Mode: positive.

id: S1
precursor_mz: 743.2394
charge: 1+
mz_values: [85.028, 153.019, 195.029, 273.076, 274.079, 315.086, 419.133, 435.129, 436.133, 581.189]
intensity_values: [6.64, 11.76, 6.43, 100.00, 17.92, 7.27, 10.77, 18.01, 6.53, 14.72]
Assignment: Main product ions: 581.189 C27H33O14+, 435.129 C21H23O10+, 419.133 C21H23O9+, 315.086 C17H15O6+, 273.076 C15H13O5+, 153.019 C7H5O4+. C33H43O19+; most likely C33H42O19 as [M+H]+. No structure assigned. Likely class: Flavonoids. RT = 2.0 min

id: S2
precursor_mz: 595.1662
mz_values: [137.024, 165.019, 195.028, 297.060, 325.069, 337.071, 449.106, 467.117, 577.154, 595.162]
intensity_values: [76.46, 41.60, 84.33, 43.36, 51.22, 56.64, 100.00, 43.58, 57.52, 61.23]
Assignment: No confident match or formula. RT = 1.7 min

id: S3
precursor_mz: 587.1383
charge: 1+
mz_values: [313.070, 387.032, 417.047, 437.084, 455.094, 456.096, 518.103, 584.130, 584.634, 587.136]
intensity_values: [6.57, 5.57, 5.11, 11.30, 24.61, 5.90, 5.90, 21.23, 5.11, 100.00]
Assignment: C26H28NaO14+; most likely C26H28O14 as [M+Na]+. No structure assigned. RT = 2.4 min

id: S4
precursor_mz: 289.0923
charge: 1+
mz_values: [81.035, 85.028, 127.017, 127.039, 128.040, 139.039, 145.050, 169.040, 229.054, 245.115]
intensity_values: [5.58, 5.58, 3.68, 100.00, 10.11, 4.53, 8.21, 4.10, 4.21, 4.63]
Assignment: Ion formula C12H17O8+; adduct and structure open. RT = 0.4 min

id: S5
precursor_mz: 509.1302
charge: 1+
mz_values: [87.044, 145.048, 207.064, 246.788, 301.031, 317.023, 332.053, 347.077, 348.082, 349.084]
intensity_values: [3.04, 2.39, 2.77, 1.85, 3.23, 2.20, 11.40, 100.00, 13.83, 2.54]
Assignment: C23H25O13+; most likely C23H24O13 as [M+H]+. No structure assigned. Likely class: Flavonoids. RT = 2.8 min

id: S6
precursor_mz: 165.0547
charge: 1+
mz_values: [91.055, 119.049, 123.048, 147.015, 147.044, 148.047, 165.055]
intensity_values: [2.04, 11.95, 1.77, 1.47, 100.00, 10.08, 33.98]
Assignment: Ion formula C9H9O3+; adduct and structure open. Likely class: Cinnamic acids and derivatives. RT = 1.6 min

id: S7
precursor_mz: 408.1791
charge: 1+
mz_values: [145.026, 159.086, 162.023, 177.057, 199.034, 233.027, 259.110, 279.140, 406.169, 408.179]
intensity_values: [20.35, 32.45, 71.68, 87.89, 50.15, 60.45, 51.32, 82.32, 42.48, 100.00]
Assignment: Level 4: C17H22FN7O4 | [M+H]+. RT = 1.8 min

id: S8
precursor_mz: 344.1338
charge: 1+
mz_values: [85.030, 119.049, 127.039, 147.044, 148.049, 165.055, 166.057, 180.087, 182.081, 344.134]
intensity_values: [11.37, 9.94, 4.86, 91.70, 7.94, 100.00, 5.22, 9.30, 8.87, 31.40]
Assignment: C15H22NO8+; most likely C15H18O8 as [M+NH4]+. No structure assigned. Likely class: Organooxygen compounds. RT = 1.6 min.
Candidates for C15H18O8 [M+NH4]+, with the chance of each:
30% O=C(O)C=Cc1ccc(OC2OC(CO)C(O)C(O)C2O)cc1
8% Coumaroyl Hexoside, O=C(C=Cc1ccc(O)cc1)OC1OC(CO)C(O)C(O)C1O
5% O=C(O)C=Cc1ccccc1OC1OC(CO)C(O)C(O)C1O
57% other

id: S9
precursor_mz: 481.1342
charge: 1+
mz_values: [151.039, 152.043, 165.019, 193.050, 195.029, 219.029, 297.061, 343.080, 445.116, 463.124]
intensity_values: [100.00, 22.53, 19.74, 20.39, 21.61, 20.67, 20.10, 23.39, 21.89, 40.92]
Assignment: C22H25O12+; most likely C22H24O12 as [M+H]+. No structure assigned. RT = 2.2 min

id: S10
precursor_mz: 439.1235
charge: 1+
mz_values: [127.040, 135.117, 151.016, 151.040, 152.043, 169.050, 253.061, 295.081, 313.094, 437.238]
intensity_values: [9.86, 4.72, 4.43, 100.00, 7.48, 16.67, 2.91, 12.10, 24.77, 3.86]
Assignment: Peaks explained: 295.081 C14H15O7+, 169.050 C8H9O4+, 151.040 C8H7O3+, 127.040 C6H7O3+. C20H23O11+; most likely C20H22O11 as [M+H]+. No structure assigned. Likely class: Tannins. RT = 2.1 min.
Candidates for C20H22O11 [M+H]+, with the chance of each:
24% COc1cc(C(=O)OCC2OC(Oc3cc(O)cc(O)c3)C(O)C(O)C2O)ccc1O
15% COc1cc(C(=O)OCC2OC(Oc3c(C)occc3=O)C(O)C(O)C2O)ccc1O (in silico)
61% other

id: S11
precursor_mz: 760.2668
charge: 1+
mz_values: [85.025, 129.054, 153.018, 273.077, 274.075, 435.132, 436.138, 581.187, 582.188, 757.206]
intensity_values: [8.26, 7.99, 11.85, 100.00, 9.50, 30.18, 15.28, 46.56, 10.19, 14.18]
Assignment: C33H46NO19+; most likely C33H42O19 as [M+NH4]+. No structure assigned. Likely class: Flavonoids. RT = 2.1 min.
Candidates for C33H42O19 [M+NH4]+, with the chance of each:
16% CC1OC(OCC2OC(Oc3cc(O)c4c(c3)OC(c3ccc(OC5OC(CO)C(O)C(O)C5O)cc3)CC4=O)C(O)C(O)C2O)C(O)C(O)C1O
11% CC1OC(OC2C(Oc3cc(O)c4c(c3)OC(c3ccc(O)cc3)CC4=O)OC(CO)C(O)C2O)C(O)C(O)C1OC1OC(CO)C(O)C(O)C1O
9% CC1OC(OC2C(Oc3cc(O)c4c(c3)OC(c3ccc(OC5OC(CO)C(O)C(O)C5O)cc3)CC4=O)OC(CO)C(O)C2O)C(O)C(O)C1O
64% other

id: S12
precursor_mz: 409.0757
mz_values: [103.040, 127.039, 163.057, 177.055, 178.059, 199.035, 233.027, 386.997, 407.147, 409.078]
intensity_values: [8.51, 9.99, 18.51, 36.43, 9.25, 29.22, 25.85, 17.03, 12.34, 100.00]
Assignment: No annotation. RT = 1.6 min

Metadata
Species: Citrus sinensis
Instrument: maXis 4G
Preparation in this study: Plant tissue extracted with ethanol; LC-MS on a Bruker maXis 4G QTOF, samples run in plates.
Sample metadata: material: Leaf; strain: Ruby Red; hlb disease rating: 2; genotype: rootstock: 897 (Cleo x Flying Dragon Trifoliate); health: Survivor
Study: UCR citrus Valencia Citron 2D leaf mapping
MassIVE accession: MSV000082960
